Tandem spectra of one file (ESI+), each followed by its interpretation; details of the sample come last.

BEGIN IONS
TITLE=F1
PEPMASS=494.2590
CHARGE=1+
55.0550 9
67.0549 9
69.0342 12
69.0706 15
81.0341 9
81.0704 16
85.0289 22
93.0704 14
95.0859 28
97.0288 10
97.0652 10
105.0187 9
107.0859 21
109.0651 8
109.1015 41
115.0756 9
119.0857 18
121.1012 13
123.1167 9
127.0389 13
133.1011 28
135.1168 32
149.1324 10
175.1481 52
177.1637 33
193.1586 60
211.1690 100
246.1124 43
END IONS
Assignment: The ion is C22H40NO11+. Estimated probability 0.97. CE 27.5.
Assigned peaks: 246.1124 = C14H16NO3+; 211.1690 = C13H23O2+; 193.1586 = C13H21O+; 177.1637 = C13H21+; 175.1481 = C13H19+; 149.1324 = C11H17+; 135.1168 = C10H15+; 133.1011 = C10H13+; 127.0389 = C6H7O3+; 123.1167 = C9H15+; 121.1012 = C9H13+; 119.0857 = C9H11+; 115.0756 = C6H11O2+; 109.1015 = C8H13+; 109.0651 = C7H9O+; 107.0859 = C8H11+; 105.0187 = C3H5O4+; 97.0652 = C6H9O+; 97.0288 = C5H5O2+; 95.0859 = C7H11+; 93.0704 = C7H9+; 85.0289 = C4H5O2+; 81.0704 = C6H9+; 81.0341 = C5H5O+; 69.0706 = C5H9+; 69.0342 = C4H5O+; 67.0549 = C5H7+; 55.0550 = C4H7+

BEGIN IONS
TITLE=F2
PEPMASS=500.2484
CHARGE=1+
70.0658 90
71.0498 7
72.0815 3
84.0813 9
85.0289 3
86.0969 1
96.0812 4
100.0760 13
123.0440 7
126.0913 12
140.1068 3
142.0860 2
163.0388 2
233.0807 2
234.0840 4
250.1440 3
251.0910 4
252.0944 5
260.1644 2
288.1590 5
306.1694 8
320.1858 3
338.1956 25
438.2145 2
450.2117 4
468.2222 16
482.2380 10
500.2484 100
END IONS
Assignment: Precursor ion composition C24H38NO10+; no structure assigned. CE 27.5.
Assigned peaks: 500.2484 = C24H38NO10+ precursor; 482.2380 = C24H36NO9+ (H2O lost); 468.2222 = C23H34NO9+ (CH4O lost); 450.2117 = C23H32NO8+ (CH6O2 lost); 338.1956 = C18H28NO5+; 306.1694 = C17H24NO4+; 288.1590 = C17H22NO3+; 251.0910 = C13H15O5+; 126.0913 = C7H12NO+; 123.0440 = C7H7O2+; 100.0760 = C5H10NO+; 96.0812 = C6H10N+; 84.0813 = C5H10N+; 71.0498 = C4H7O+; 70.0658 = C4H8N+

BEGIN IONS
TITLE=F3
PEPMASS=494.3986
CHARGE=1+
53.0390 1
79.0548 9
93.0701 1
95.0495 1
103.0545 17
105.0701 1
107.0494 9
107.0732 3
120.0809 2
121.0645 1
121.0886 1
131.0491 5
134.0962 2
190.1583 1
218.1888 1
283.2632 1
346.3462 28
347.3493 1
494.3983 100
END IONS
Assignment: Tentative composition C33H52NO2+. Estimated probability 0.61. CE 27.5.
Assigned peaks: 494.3983 = C33H52NO2+ precursor; 346.3462 = C24H44N+; 283.2632 = C18H35O2+; 134.0962 = C9H12N+; 131.0491 = C9H7O+; 120.0809 = C8H10N+; 107.0732 = C7H9N+•; 107.0494 = C7H7O+; 105.0701 = C8H9+; 103.0545 = C8H7+; 79.0548 = C6H7+

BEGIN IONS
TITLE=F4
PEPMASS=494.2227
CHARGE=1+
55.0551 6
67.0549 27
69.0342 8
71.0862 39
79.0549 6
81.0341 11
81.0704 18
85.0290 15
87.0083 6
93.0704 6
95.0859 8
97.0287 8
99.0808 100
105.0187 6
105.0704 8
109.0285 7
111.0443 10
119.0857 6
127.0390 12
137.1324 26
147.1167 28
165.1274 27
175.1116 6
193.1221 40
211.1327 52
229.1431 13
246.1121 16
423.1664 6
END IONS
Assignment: Tentative composition C21H36NO12+. Estimated probability 0.63. CE 27.5.
Assigned peaks: 423.1664 = C21H27O9+ (H9NO3 lost); 246.1121 = C14H16NO3+; 229.1431 = C12H21O4+; 211.1327 = C12H19O3+; 193.1221 = C12H17O2+; 175.1116 = C12H15O+; 165.1274 = C11H17O+; 147.1167 = C11H15+; 137.1324 = C10H17+; 127.0390 = C6H7O3+; 119.0857 = C9H11+; 111.0443 = C6H7O2+; 109.0285 = C6H5O2+; 105.0704 = C8H9+; 105.0187 = C3H5O4+; 99.0808 = C6H11O+; 97.0287 = C5H5O2+; 95.0859 = C7H11+; 93.0704 = C7H9+; 87.0083 = C3H3O3+; 85.0290 = C4H5O2+; 81.0704 = C6H9+; 81.0341 = C5H5O+; 79.0549 = C6H7+; 71.0862 = C5H11+; 69.0342 = C4H5O+; 67.0549 = C5H7+; 55.0551 = C4H7+

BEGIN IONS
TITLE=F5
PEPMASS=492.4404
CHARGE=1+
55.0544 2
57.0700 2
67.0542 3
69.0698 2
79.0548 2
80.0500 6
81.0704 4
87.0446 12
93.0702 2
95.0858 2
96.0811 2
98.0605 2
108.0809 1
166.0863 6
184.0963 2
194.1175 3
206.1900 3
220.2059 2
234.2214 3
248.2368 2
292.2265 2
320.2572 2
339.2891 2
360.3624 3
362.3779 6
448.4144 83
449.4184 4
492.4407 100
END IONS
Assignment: The ion is C31H58NO3+. Estimated probability 0.93. CE 27.5.
Assigned peaks: 492.4407 = C31H58NO3+ precursor; 448.4144 = C29H54NO2+ (C2H4O lost); 362.3779 = C25H48N+; 360.3624 = C25H46N+; 166.0863 = C9H12NO2+; 87.0446 = C4H7O2+; 81.0704 = C6H9+; 80.0500 = C5H6N+

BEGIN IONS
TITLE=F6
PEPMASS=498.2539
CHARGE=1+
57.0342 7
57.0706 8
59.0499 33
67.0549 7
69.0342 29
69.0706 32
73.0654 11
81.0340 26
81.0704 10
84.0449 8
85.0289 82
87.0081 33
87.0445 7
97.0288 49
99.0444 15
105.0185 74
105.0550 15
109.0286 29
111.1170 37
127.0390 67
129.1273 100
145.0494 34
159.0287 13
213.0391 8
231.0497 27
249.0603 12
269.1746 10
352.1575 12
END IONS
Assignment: Ion C21H40NO12+, likely [M+NH4]+ of C21H36O12; structure open. Estimated probability 0.98. CE 27.5.
Assigned peaks: 269.1746 = C15H25O4+; 249.0603 = C9H13O8+; 231.0497 = C9H11O7+; 213.0391 = C9H9O6+; 159.0287 = C6H7O5+; 145.0494 = C6H9O4+; 129.1273 = C8H17O+; 127.0390 = C6H7O3+; 111.1170 = C8H15+; 109.0286 = C6H5O2+; 105.0550 = C4H9O3+; 105.0185 = C3H5O4+; 99.0444 = C5H7O2+; 97.0288 = C5H5O2+; 87.0445 = C4H7O2+; 87.0081 = C3H3O3+; 85.0289 = C4H5O2+; 81.0704 = C6H9+; 81.0340 = C5H5O+; 73.0654 = C4H9O+; 69.0706 = C5H9+; 69.0342 = C4H5O+; 67.0549 = C5H7+; 59.0499 = C3H7O+; 57.0706 = C4H9+; 57.0342 = C3H5O+

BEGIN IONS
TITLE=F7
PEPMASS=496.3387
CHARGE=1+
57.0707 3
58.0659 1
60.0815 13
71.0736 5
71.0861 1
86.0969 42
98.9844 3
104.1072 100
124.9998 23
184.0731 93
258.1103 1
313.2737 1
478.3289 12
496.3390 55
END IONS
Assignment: LPC 16:0, C24H50NO7P, [M+H]+; lysophosphatidylcholine by its class-specific fragments. CE 27.5.
Assigned peaks: 496.3390 = C24H51NO7P+ precursor; 478.3289 = C24H49NO6P+ (H2O lost); 184.0731 = C5H15NO4P+; 124.9998 = C2H6O4P+; 104.1072 = C5H14NO+; 86.0969 = C5H12N+; 60.0815 = C3H10N+

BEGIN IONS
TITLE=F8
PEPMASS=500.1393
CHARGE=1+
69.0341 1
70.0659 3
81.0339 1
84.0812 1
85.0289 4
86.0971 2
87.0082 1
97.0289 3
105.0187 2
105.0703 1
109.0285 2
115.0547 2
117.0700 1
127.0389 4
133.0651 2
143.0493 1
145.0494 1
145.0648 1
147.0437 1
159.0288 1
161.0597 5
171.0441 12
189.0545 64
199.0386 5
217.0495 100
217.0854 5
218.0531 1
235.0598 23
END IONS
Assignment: Ion C21H26NO13+, likely [M+NH4]+ of C21H22O13; structure open. Estimated probability 0.95. CE 27.5.
Assigned peaks: 235.0598 = C12H11O5+; 217.0854 = C13H13O3+; 217.0495 = C12H9O4+; 199.0386 = C12H7O3+; 189.0545 = C11H9O3+; 171.0441 = C11H7O2+; 161.0597 = C10H9O2+; 127.0389 = C6H7O3+

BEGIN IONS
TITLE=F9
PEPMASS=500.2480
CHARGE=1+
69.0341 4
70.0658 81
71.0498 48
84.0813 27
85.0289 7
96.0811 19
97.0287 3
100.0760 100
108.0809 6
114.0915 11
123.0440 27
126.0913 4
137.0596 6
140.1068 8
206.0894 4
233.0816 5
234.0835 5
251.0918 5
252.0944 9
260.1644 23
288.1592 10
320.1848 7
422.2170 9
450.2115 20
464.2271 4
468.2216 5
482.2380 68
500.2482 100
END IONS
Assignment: The ion is best explained as C24H38NO10+. CE 27.5.
Assigned peaks: 500.2482 = C24H38NO10+ precursor; 482.2380 = C24H36NO9+ (H2O lost); 468.2216 = C23H34NO9+ (CH4O lost); 450.2115 = C23H32NO8+ (CH6O2 lost); 422.2170 = C22H32NO7+ (C2H6O3 lost); 320.1848 = C18H26NO4+; 288.1592 = C17H22NO3+; 260.1644 = C16H22NO2+; 251.0918 = C13H15O5+; 233.0816 = C13H13O4+; 140.1068 = C8H14NO+; 137.0596 = C8H9O2+; 123.0440 = C7H7O2+; 114.0915 = C6H12NO+; 108.0809 = C7H10N+; 100.0760 = C5H10NO+; 96.0811 = C6H10N+; 85.0289 = C4H5O2+; 84.0813 = C5H10N+; 71.0498 = C4H7O+; 70.0658 = C4H8N+

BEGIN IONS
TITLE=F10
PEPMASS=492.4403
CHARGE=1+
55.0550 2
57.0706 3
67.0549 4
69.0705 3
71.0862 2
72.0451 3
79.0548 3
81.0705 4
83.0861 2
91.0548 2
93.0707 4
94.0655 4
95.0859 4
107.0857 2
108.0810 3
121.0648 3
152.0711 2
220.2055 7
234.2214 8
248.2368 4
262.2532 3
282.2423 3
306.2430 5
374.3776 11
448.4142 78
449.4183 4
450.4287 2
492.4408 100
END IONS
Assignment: The ion is C31H58NO3+. Estimated probability 0.93. CE 27.5.
Assigned peaks: 492.4408 = C31H58NO3+ precursor; 448.4142 = C29H54NO2+ (C2H4O lost); 374.3776 = C26H48N+; 306.2430 = C19H32NO2+; 248.2368 = C17H30N+; 234.2214 = C16H28N+; 220.2055 = C15H26N+; 95.0859 = C7H11+; 94.0655 = C6H8N+; 93.0707 = C7H9+; 81.0705 = C6H9+; 69.0705 = C5H9+; 67.0549 = C5H7+

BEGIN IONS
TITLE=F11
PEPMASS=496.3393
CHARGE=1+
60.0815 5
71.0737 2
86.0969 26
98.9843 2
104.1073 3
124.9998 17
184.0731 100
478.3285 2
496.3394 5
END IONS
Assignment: Lipid: LPC 16:0 (C24H50NO7P, [M+H]+). CE 27.5.
Assigned peaks: 496.3394 = C24H51NO7P+ precursor; 184.0731 = C5H15NO4P+; 124.9998 = C2H6O4P+; 86.0969 = C5H12N+; 60.0815 = C3H10N+

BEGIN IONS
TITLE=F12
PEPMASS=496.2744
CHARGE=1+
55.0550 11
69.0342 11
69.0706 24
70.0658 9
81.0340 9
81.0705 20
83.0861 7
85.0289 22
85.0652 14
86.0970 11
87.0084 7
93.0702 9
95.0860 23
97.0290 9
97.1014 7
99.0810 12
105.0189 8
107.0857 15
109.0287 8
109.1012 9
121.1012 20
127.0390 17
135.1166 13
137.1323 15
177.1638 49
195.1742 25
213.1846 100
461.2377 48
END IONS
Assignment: Ion C22H42NO11+, likely [M+NH4]+ of C22H38O11; structure open. Estimated probability 0.97. CE 27.5.
Assigned peaks: 461.2377 = C22H37O10+ (H2O + NH3 lost); 213.1846 = C13H25O2+; 195.1742 = C13H23O+; 177.1638 = C13H21+; 137.1323 = C10H17+; 135.1166 = C10H15+; 127.0390 = C6H7O3+; 121.1012 = C9H13+; 109.1012 = C8H13+; 109.0287 = C6H5O2+; 107.0857 = C8H11+; 105.0189 = C3H5O4+; 99.0810 = C6H11O+; 97.1014 = C7H13+; 97.0290 = C5H5O2+; 95.0860 = C7H11+; 93.0702 = C7H9+; 87.0084 = C3H3O3+; 85.0652 = C5H9O+; 85.0289 = C4H5O2+; 83.0861 = C6H11+; 81.0705 = C6H9+; 81.0340 = C5H5O+; 69.0706 = C5H9+; 69.0342 = C4H5O+; 55.0550 = C4H7+

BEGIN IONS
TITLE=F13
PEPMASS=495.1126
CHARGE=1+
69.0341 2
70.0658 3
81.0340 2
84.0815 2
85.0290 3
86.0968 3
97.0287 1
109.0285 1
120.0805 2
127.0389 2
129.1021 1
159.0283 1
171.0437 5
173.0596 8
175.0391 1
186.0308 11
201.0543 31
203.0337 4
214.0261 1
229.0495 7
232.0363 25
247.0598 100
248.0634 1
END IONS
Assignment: The ion is C22H23O13+. Estimated probability 0.98. CE 27.5.
Assigned peaks: 247.0598 = C13H11O5+; 232.0363 = C12H8O5+•; 229.0495 = C13H9O4+; 201.0543 = C12H9O3+; 186.0308 = C11H6O3+•; 173.0596 = C11H9O2+; 171.0437 = C11H7O2+

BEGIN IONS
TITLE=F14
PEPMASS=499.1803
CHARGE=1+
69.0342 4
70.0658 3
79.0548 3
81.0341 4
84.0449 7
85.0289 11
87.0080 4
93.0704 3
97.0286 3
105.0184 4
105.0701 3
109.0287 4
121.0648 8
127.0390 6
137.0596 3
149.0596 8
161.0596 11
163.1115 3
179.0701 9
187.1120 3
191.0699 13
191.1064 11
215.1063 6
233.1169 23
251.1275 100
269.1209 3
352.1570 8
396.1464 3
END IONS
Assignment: Ion C23H31O12+, likely [M+H]+ of C23H30O12; structure open. Estimated probability 0.92. CE 27.5.
Assigned peaks: 251.1275 = C14H19O4+; 233.1169 = C14H17O3+; 215.1063 = C14H15O2+; 191.1064 = C12H15O2+; 191.0699 = C11H11O3+; 179.0701 = C10H11O3+; 161.0596 = C10H9O2+; 149.0596 = C9H9O2+; 127.0390 = C6H7O3+; 121.0648 = C8H9O+; 105.0184 = C3H5O4+; 85.0289 = C4H5O2+; 69.0342 = C4H5O+

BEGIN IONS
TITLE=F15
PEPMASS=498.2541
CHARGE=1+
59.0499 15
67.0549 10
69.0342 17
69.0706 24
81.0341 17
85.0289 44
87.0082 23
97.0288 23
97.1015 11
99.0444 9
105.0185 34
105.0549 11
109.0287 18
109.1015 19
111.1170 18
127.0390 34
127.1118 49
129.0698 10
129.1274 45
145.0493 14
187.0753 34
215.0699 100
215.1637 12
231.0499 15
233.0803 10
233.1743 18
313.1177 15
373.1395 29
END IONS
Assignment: Ion C21H40NO12+, likely [M+NH4]+ of C21H36O12; structure open. Estimated probability 0.93. CE 27.5.
Assigned peaks: 233.1743 = C12H25O4+; 233.0803 = C13H13O4+; 231.0499 = C9H11O7+; 215.1637 = C12H23O3+; 215.0699 = C13H11O3+; 187.0753 = C12H11O2+; 145.0493 = C6H9O4+; 129.1274 = C8H17O+; 129.0698 = C10H9+; 127.1118 = C8H15O+; 127.0390 = C6H7O3+; 111.1170 = C8H15+; 109.1015 = C8H13+; 109.0287 = C6H5O2+; 105.0549 = C4H9O3+; 105.0185 = C3H5O4+; 99.0444 = C5H7O2+; 97.1015 = C7H13+; 97.0288 = C5H5O2+; 87.0082 = C3H3O3+; 85.0289 = C4H5O2+; 81.0341 = C5H5O+; 69.0706 = C5H9+; 69.0342 = C4H5O+; 67.0549 = C5H7+; 59.0499 = C3H7O+

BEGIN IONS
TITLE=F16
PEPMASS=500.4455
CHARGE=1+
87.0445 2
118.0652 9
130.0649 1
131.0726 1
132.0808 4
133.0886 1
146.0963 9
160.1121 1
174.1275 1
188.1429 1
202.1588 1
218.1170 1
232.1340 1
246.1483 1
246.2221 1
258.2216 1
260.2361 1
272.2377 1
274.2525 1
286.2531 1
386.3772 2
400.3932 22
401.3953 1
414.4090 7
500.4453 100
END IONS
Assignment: Tentative composition C33H58NO2+. Estimated probability 0.65. CE 27.5.
Assigned peaks: 500.4453 = C33H58NO2+ precursor; 414.4090 = C29H52N+ (C4H6O2 lost); 400.3932 = C28H50N+; 386.3772 = C27H48N+; 272.2377 = C19H30N+; 246.1483 = C15H20NO2+; 218.1170 = C13H16NO2+; 160.1121 = C11H14N+; 146.0963 = C10H12N+; 132.0808 = C9H10N+; 118.0652 = C8H8N+; 87.0445 = C4H7O2+

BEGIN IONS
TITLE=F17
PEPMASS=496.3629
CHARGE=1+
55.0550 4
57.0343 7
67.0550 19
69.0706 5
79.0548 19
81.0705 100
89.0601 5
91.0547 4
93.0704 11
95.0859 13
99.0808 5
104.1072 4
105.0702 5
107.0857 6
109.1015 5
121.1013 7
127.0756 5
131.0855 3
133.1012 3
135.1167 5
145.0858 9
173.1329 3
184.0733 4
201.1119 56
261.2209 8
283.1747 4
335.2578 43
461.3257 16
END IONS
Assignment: Ion C28H50NO6+, likely [M+NH4]+ of C28H46O6; structure open. Likely class: Glycerolipids. Estimated probability 1.00. CE 27.5.
Assigned peaks: 461.3257 = C28H45O5+ (H2O + NH3 lost); 335.2578 = C21H35O3+; 261.2209 = C18H29O+; 201.1119 = C10H17O4+; 145.0858 = C7H13O3+; 135.1167 = C10H15+; 127.0756 = C7H11O2+; 121.1013 = C9H13+; 109.1015 = C8H13+; 107.0857 = C8H11+; 105.0702 = C8H9+; 99.0808 = C6H11O+; 95.0859 = C7H11+; 93.0704 = C7H9+; 91.0547 = C7H7+; 81.0705 = C6H9+; 79.0548 = C6H7+; 69.0706 = C5H9+; 67.0550 = C5H7+; 57.0343 = C3H5O+

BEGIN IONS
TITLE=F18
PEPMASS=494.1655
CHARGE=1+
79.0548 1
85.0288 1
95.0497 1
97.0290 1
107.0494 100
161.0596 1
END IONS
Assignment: Ion C23H28NO11+, likely [M+NH4]+ of C23H24O11; structure open. Estimated probability 0.96. CE 27.5.
Assigned peaks: 107.0494 = C7H7O+
Chance of each structure for C23H24O11 [M+NH4]+: 0.16 O=C(O)CC(=O)OCC1OC(Oc2ccccc2COC(=O)c2ccccc2)C(O)C(O)C1O (in silico); 0.84 something else

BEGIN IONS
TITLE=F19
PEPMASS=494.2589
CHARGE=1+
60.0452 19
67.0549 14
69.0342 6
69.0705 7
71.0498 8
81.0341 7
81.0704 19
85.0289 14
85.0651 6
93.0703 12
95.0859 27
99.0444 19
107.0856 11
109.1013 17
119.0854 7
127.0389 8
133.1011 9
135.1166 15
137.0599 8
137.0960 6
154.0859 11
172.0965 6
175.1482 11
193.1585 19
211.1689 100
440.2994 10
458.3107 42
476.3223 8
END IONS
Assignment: Ion C22H40NO11+, likely [M+NH4]+ of C22H36O11; structure open. Estimated probability 0.93. CE 27.5.
Assigned peaks: 211.1689 = C13H23O2+; 193.1585 = C13H21O+; 175.1482 = C13H19+; 172.0965 = C8H14NO3+; 154.0859 = C8H12NO2+; 137.0960 = C9H13O+; 137.0599 = C8H9O2+; 135.1166 = C10H15+; 133.1011 = C10H13+; 127.0389 = C6H7O3+; 119.0854 = C9H11+; 109.1013 = C8H13+; 107.0856 = C8H11+; 99.0444 = C5H7O2+; 95.0859 = C7H11+; 93.0703 = C7H9+; 85.0651 = C5H9O+; 85.0289 = C4H5O2+; 81.0704 = C6H9+; 81.0341 = C5H5O+; 71.0498 = C4H7O+; 69.0705 = C5H9+; 69.0342 = C4H5O+; 67.0549 = C5H7+

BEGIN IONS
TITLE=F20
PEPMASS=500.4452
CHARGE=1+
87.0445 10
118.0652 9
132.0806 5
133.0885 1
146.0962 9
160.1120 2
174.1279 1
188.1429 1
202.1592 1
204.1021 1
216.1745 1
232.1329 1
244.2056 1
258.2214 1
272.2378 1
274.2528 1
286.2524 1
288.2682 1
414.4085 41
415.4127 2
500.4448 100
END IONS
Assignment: Tentative composition C33H58NO2+. Estimated probability 0.66. CE 27.5.
Assigned peaks: 500.4448 = C33H58NO2+ precursor; 414.4085 = C29H52N+ (C4H6O2 lost); 160.1120 = C11H14N+; 146.0962 = C10H12N+; 132.0806 = C9H10N+; 118.0652 = C8H8N+; 87.0445 = C4H7O2+

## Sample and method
Source given for the study: Coriandrum sativum
MS platform: Q Exactive
Study: Reference metabolome of Coriandrum sativum, several tissues, redundant spectra removed
